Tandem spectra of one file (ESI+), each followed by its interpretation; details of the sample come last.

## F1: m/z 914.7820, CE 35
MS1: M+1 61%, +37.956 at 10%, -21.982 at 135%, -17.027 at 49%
879.7420,30 (C57H99O6+ (loss of H2O + NH3))
615.4985,100 (C39H67O5+)
603.5349,39 (C39H71O4+)
601.5191,33 (C39H69O4+)
599.5026,24 (C39H67O4+)
597.4881,28 (C39H65O4+)
339.2887,8 (C21H39O3+)
277.2164,39 (C18H29O2+)
261.2214,9 (C18H29O+)
243.2113,9 (C18H27+)
179.1430,12 (C12H19O+)
135.1167,10
121.1011,10
95.0854,13 (C7H11+)
Best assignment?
Best ion formula, uncertain: C57H104NO7+. It comes off at 13.3 min.

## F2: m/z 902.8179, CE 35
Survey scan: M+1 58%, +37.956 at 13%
605.5504,6 (C39H73O4+)
604.5388,2
603.5358,100 (C39H71O4+)
602.5238,4
601.5203,5 (C39H69O4+)
575.5047,2
339.2908,2
293.2115,2
265.2531,6 (C18H33O+)
135.1168,4
121.1012,4
109.1011,3
97.1011,3
95.0854,6 (C7H11+)
Identity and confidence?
Lipid: TG 54:3 (C57H104O6, [M+NH4]+). Sum composition; the individual chains are not resolved. It comes off at 13.3 min.

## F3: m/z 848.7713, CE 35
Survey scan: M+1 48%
603.5354,21 (C39H71O4+)
577.5197,47 (C37H69O4+)
575.5586,3
575.5043,90 (C37H67O4+)
551.5039,7 (C35H67O4+)
549.4889,100 (C35H65O4+)
548.4747,3
265.2524,4
135.1167,5
121.1012,6
109.1012,7 (C8H13+)
97.1012,5 (C7H13+)
95.0855,9 (C7H11+)
93.0698,5 (C7H9+)
Identity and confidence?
triacylglycerol; TG 50:2; C53H98O6; [M+NH4]+. It comes off at 13.3 min.

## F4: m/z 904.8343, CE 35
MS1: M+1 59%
632.5707,25
631.5671,9 (C41H75O4+)
606.5551,100
605.5513,47 (C39H73O4+)
604.5396,43
603.5363,22 (C39H71O4+)
578.5234,23
577.5202,12 (C37H69O4+)
265.2529,4 (C18H33O+)
135.1168,5
121.1012,6
109.1012,8 (C8H13+)
97.1012,5 (C7H13+)
95.0855,13 (C7H11+)
What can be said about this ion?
[M+NH4]+ of TG 54:2, C57H106O6 (rule-based lipid annotation). It comes off at 13.3 min.

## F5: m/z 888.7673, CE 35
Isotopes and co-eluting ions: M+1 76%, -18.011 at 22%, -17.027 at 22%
853.7290,58 (C55H97O6+ (loss of H2O + NH3))
617.5146,30 (C39H69O5+)
615.4998,78 (C39H67O5+)
603.5363,30 (C39H71O4+)
599.5053,28 (C39H67O4+)
589.5226,24
589.4837,100 (C37H65O5+)
577.5200,52 (C37H69O4+)
575.5048,80 (C37H67O4+)
573.4896,22 (C37H65O4+)
571.4736,26 (C37H63O4+)
277.2170,48 (C18H29O2+)
261.2220,24 (C18H29O+)
95.0856,25 (C7H11+)
Identity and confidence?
Ion C55H102NO7+, likely [M+NH4]+ of C55H98O7; structure open. Likely class: Glycerolipids. (p = 0.98). It comes off at 13.3 min.

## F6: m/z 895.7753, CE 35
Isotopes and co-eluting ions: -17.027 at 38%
895.7744,100 (C56H104NaO6+ precursor)
639.5356,1 (C40H72NaO4+)
625.5189,2 (C39H70NaO4+)
617.5513,1 (C40H73O4+)
613.5186,3
603.5375,2 (C39H71O4+)
599.5011,1 (C37H68NaO4+)
591.5361,2 (C38H71O4+)
109.1011,1 (C8H13+)
95.0855,1 (C7H11+)
What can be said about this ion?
Ion C56H104NaO6+, likely [M+Na]+ of C56H104O6; structure open. Likely class: Glycerolipids. (p = 0.99). It comes off at 13.2 min.

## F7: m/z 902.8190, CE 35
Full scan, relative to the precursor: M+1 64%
605.5489,7 (C39H73O4+)
604.5399,2
603.5359,100 (C39H71O4+)
602.5243,4
601.5210,6 (C39H69O4+)
339.2906,2
265.2532,4 (C18H33O+)
135.1170,3
121.1013,3
109.1012,3
97.1012,2
95.0856,5 (C7H11+)
What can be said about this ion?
triacylglycerol; TG 54:3; C57H104O6; [M+NH4]+. It comes off at 13.2 min.

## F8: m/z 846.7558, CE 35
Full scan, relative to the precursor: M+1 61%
603.5360,20 (C39H71O4+)
601.5203,29 (C39H69O4+)
575.5045,100 (C37H67O4+)
573.4890,55 (C37H65O4+)
549.4891,80 (C35H65O4+)
547.4736,83 (C35H63O4+)
547.3994,12
237.2219,6 (C16H29O+)
135.1171,12
123.1171,6 (C9H15+)
121.1014,12
109.1014,11 (C8H13+)
97.1013,6 (C7H13+)
95.0857,19 (C7H11+)
Which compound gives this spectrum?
triacylglycerol; TG 50:3; C53H96O6; [M+NH4]+. It comes off at 13.3 min.

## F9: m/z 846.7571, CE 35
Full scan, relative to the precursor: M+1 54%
603.5354,15 (C39H71O4+)
601.5206,28 (C39H69O4+)
575.5045,100 (C37H67O4+)
573.4893,48 (C37H65O4+)
549.4888,83 (C35H65O4+)
547.4736,88 (C35H63O4+)
547.4000,9
265.2531,4 (C18H33O+)
149.1329,5 (C11H17+)
135.1169,7
121.1013,8
109.1012,6 (C8H13+)
95.0856,12 (C7H11+)
93.0700,4 (C7H9+)
Best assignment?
[M+NH4]+ of TG 50:3, C53H96O6 (rule-based lipid annotation). It comes off at 13.3 min.

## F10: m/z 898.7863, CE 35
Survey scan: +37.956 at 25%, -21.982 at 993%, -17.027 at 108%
881.7593,9 (C57H101O6+ (loss of NH3))
616.5022,4
603.5359,12 (C39H71O4+)
601.5203,100 (C39H69O4+)
599.5048,77 (C39H67O4+)
577.5199,5 (C37H69O4+)
551.5043,8 (C35H67O4+)
467.3748,4 (C28H51O5+)
339.2900,4 (C21H39O3+)
263.2371,5 (C18H31O+)
121.1011,6
109.1011,8 (C8H13+)
95.0854,12 (C7H11+)
93.0698,5 (C7H9+)
What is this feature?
Ion C57H104NO6+, likely [M+NH4]+ of C57H100O6; structure open. (p = 0.97). It comes off at 13.3 min.

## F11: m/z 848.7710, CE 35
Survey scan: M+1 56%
604.5397,23
603.5363,9 (C39H71O4+)
578.5236,53
577.5200,27 (C37H69O4+)
576.5082,86
575.5047,39 (C37H67O4+)
552.5077,13
551.5034,7 (C35H67O4+)
550.4924,100
549.4890,53 (C35H65O4+)
135.1170,5
121.1013,5
109.1012,6 (C8H13+)
95.0856,14 (C7H11+)
Which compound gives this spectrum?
[M+NH4]+ of TG 50:2, C53H98O6 (rule-based lipid annotation). It comes off at 13.3 min.

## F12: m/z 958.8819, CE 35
631.4969,43
629.5522,38 (C41H73O4+)
615.4983,91
613.4836,74
605.5471,36
603.5374,77 (C39H71O4+)
601.5214,100 (C39H69O4+)
599.5060,55
575.5065,51 (C37H67O4+)
339.2901,59 (C21H39O3+)
277.2166,56 (C18H29O2+)
135.1172,42
121.1011,50
109.1012,48 (C8H13+)
Identity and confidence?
Best ion formula, uncertain: C61H116NO6+. It comes off at 13.3 min.

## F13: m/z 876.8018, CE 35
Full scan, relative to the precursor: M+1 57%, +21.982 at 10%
605.5496,2
603.5361,54 (C39H71O4+)
602.5236,3
579.5305,2
577.5203,100 (C37H69O4+)
576.5089,3
575.5048,6 (C37H67O4+)
265.2530,3
247.2424,3
135.1170,4
121.1013,4
109.1012,3
97.1012,4
95.0856,7 (C7H11+)
Identity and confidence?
[M+NH4]+ of TG 52:2, C55H102O6 (rule-based lipid annotation). It comes off at 13.3 min.

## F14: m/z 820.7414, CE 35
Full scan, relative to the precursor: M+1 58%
603.5352,15 (C39H71O4+)
577.5201,34 (C37H69O4+)
575.5042,55 (C37H67O4+)
549.4886,91 (C35H65O4+)
547.4734,93 (C35H63O4+)
523.4739,41 (C33H63O4+)
521.4579,100 (C33H61O4+)
135.1169,15
133.0860,16
121.1013,8
109.1012,14 (C8H13+)
97.1012,6 (C7H13+)
95.0855,26 (C7H11+)
89.0597,10
What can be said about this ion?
Lipid: TG 48:2 (C51H94O6, [M+NH4]+). It comes off at 13.2 min.

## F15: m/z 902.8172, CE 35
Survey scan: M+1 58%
840.9745,4
693.3254,4
605.5501,10 (C39H73O4+)
603.5359,100 (C39H71O4+)
601.5203,4 (C39H69O4+)
411.7782,3
279.9350,4
265.2523,5 (C18H33O+)
247.2423,4 (C18H31+)
135.1171,4
121.1011,7
109.1012,7 (C8H13+)
97.1012,3
95.0855,8 (C7H11+)
What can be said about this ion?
[M+NH4]+ of TG 54:3, C57H104O6 (rule-based lipid annotation). It comes off at 13.2 min.

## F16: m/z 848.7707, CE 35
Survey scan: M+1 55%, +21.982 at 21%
604.5383,13
578.5231,33
577.5193,22 (C37H69O4+)
576.5073,79
575.5058,33 (C37H67O4+)
552.5080,9
550.4930,100
549.4890,34 (C35H65O4+)
531.6096,7
422.9567,8
267.9694,7
151.0228,7 (C4H7O6+)
135.1169,7
95.0856,15 (C7H11+)
Annotation?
Level 3: TG 50:2 | C53H98O6 | [M+NH4]+. It comes off at 13.2 min.

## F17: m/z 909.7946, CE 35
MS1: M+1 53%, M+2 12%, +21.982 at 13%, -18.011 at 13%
909.7905,100 (C57H106NaO6+ precursor)
821.6265,1
627.5342,4
625.5184,2 (C39H70NaO4+)
618.5177,1
605.5501,2
578.5226,2
577.5194,2
576.5059,1
388.2325,1
269.0890,1
101.0901,2
101.0863,2
95.0857,1 (C7H11+)
What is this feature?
Best ion formula, uncertain: C57H106NaO6+. It comes off at 13.3 min.

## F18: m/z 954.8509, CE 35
937.8217,10 (C61H109O6+ (loss of NH3))
896.7775,7
866.6426,9
655.5673,79 (C43H75O4+)
653.5518,89 (C43H73O4+)
605.5513,100 (C39H73O4+)
603.5338,7 (C39H71O4+)
339.2908,14 (C21H39O3+)
315.2688,19 (C22H35O+)
297.2585,10 (C22H33+)
203.1800,8 (C15H23+)
121.1014,12
109.1013,10 (C8H13+)
95.0855,16 (C7H11+)
Which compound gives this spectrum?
Lipid: TG 58:5 (C61H108O6, [M+NH4]+). It comes off at 13.2 min.

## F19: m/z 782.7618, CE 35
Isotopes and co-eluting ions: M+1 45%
747.6164,6
577.5214,6
565.5580,17 (C37H73O3+)
537.5258,100 (C35H69O3+)
537.4830,8
523.4730,23
509.4945,95 (C33H65O3+)
509.3859,16
495.4418,11
483.3690,10
481.4651,6
227.1282,10 (C12H19O4+)
95.0856,5 (C7H11+)
85.1012,13 (C6H13+)
Annotation?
Ion C49H100NO5+, likely [M+NH4]+ of C49H96O5; structure open. Likely class: Glycerolipids. (p = 0.94). It comes off at 13.2 min.

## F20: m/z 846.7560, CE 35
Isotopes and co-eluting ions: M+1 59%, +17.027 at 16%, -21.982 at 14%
603.5356,13 (C39H71O4+)
601.5207,27 (C39H69O4+)
575.5046,100 (C37H67O4+)
573.4890,60 (C37H65O4+)
549.4891,96 (C35H65O4+)
547.4737,86 (C35H63O4+)
265.2538,6 (C18H33O+)
237.2217,7 (C16H29O+)
149.1327,7 (C11H17+)
135.1170,8
123.1171,5 (C9H15+)
121.1014,8
109.1012,11 (C8H13+)
95.0856,20 (C7H11+)
Which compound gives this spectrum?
triacylglycerol; TG 50:3; C53H96O6; [M+NH4]+. Only the total of carbons and double bonds is known. It comes off at 13.2 min.

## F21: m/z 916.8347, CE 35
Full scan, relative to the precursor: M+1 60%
629.5516,3
619.5674,22 (C40H75O4+)
617.5516,100 (C40H73O4+)
615.5358,6 (C40H71O4+)
603.5361,52 (C39H71O4+)
601.5207,16 (C39H69O4+)
589.5209,4 (C38H69O4+)
265.2531,5 (C18H33O+)
135.1169,5
121.1012,6
109.1012,5 (C8H13+)
97.1011,5 (C7H13+)
95.0855,9 (C7H11+)
93.0699,3
What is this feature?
Lipid: TG 55:3 (C58H106O6, [M+NH4]+). Only the total of carbons and double bonds is known. It comes off at 13.2 min.

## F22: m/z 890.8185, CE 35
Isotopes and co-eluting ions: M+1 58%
617.5521,13 (C40H73O4+)
605.5518,7 (C39H73O4+)
603.5365,48 (C39H71O4+)
593.5521,4
591.5362,100 (C38H71O4+)
589.5209,14 (C38H69O4+)
577.5206,12 (C37H69O4+)
265.2532,5 (C18H33O+)
135.1170,4
123.1170,2
121.1013,4
109.1012,5 (C8H13+)
97.1012,3
95.0856,7 (C7H11+)
Identity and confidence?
Lipid: TG 53:2 (C56H104O6, [M+NH4]+). It comes off at 13.2 min.

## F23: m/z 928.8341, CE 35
655.5674,66 (C43H75O4+)
631.5668,42 (C41H75O4+)
629.5516,89 (C41H73O4+)
627.5363,80 (C41H71O4+)
605.5515,45 (C39H73O4+)
603.5355,22 (C39H71O4+)
601.5203,27 (C39H69O4+)
579.5359,100 (C37H71O4+)
341.3065,14 (C21H41O3+)
315.2689,23 (C22H35O+)
297.2584,16 (C22H33+)
203.1797,12 (C15H23+)
109.1013,22 (C8H13+)
95.0856,29 (C7H11+)
What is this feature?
Ion C59H110NO6+, likely [M+NH4]+ of C59H106O6; structure open. Likely class: Glycerolipids. (p = 0.97). It comes off at 13.2 min.

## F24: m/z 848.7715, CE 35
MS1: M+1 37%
604.5399,25
603.5345,9 (C39H71O4+)
578.5233,53
577.5193,25 (C37H69O4+)
576.5076,98
575.5044,38 (C37H67O4+)
552.5072,12
551.5022,5 (C35H67O4+)
550.4919,100
549.4886,49 (C35H65O4+)
135.1172,4
121.1014,5
109.1014,5 (C8H13+)
95.0854,10 (C7H11+)
What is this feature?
Level 3: TG 50:2 | C53H98O6 | [M+NH4]+. It comes off at 13.1 min.

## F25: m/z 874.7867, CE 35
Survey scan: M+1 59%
603.5353,17 (C39H71O4+)
601.5201,66 (C39H69O4+)
596.4937,12
577.5210,38 (C37H69O4+)
575.5046,100 (C37H67O4+)
495.6798,12
442.5077,13
437.1796,15
430.2957,14 (C26H40NO4+)
318.3458,14
257.7409,12
214.9086,13
158.8801,12
95.0856,13 (C7H11+)
Best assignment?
Lipid: TG 52:3 (C55H100O6, [M+NH4]+). It comes off at 13.2 min.

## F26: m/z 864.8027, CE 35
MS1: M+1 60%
605.5518,23 (C39H73O4+)
591.5362,100 (C38H71O4+)
579.5361,7 (C37H71O4+)
577.5204,82 (C37H69O4+)
565.5203,99 (C36H69O4+)
563.5048,37 (C36H67O4+)
551.5053,6 (C35H67O4+)
265.2532,5 (C18H33O+)
135.1169,4
123.1170,4 (C9H15+)
121.1012,4
109.1012,9 (C8H13+)
97.1012,6 (C7H13+)
95.0856,13 (C7H11+)
What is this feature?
Level 3: TG 51:1 | C54H102O6 | [M+NH4]+. It comes off at 13.2 min.

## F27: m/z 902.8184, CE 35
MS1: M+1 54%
631.5668,13 (C41H75O4+)
631.4941,15
615.4996,17
613.4838,15
605.5477,100
604.5396,49
603.5357,47 (C39H71O4+)
589.4839,16 (C37H65O5+)
587.4689,19
577.5202,26 (C37H69O4+)
575.5043,48 (C37H67O4+)
277.2166,15 (C18H29O2+)
121.1012,13
95.0855,17 (C7H11+)
What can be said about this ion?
Lipid: TG 54:3 (C57H104O6, [M+NH4]+). It comes off at 13.3 min.

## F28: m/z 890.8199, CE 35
855.7446,52
617.5145,51
603.5364,68 (C39H71O4+)
601.5207,20
599.5049,47
591.5363,89 (C38H71O4+)
591.4971,25 (C37H67O5+)
577.5204,100 (C37H69O4+)
575.5046,42 (C37H67O4+)
573.4894,69
261.2219,36 (C18H29O+)
121.1013,21
109.1012,24 (C8H13+)
95.0856,36 (C7H11+)
Annotation?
Best ion formula, uncertain: C56H108NO6+. It comes off at 13.2 min.

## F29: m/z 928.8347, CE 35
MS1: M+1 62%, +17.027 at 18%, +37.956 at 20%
655.5674,21 (C43H75O4+)
631.5666,44 (C41H75O4+)
629.5519,100 (C41H73O4+)
627.5363,25 (C41H71O4+)
605.5516,45 (C39H73O4+)
603.5363,44 (C39H71O4+)
601.5204,45 (C39H69O4+)
579.5355,15 (C37H71O4+)
339.2894,11 (C21H39O3+)
227.2008,12 (C14H27O2+)
135.1171,12
121.1013,17
109.1013,11 (C8H13+)
95.0856,27 (C7H11+)
Identity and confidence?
Lipid: TG 56:4 (C59H106O6, [M+NH4]+). It comes off at 13.2 min.

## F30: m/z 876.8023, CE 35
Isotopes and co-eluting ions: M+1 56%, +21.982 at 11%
636.0315,6
605.5508,100 (C39H73O4+)
604.5374,9
579.5345,92 (C37H71O4+)
578.5223,18
577.5204,80 (C37H69O4+)
551.5047,12 (C35H67O4+)
375.8186,6
265.2523,10 (C18H33O+)
135.1171,7
123.1169,8 (C9H15+)
109.1015,10 (C8H13+)
97.1012,9 (C7H13+)
95.0855,18 (C7H11+)
What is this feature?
Ion C55H106NO6+, likely [M+NH4]+ of C55H102O6; structure open. (p = 0.95). It comes off at 13.3 min.

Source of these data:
Source: Homo sapiens
Mass spectrometer: Obitrap ID-X Tribrid
This injection: time: 2-10 days (fresh, pre-placement); clinical group: deceased body donor; decomposition stage: Fresh; material: tibial bone; method: reversed-phase C18, positive ESI, lipidomics
Data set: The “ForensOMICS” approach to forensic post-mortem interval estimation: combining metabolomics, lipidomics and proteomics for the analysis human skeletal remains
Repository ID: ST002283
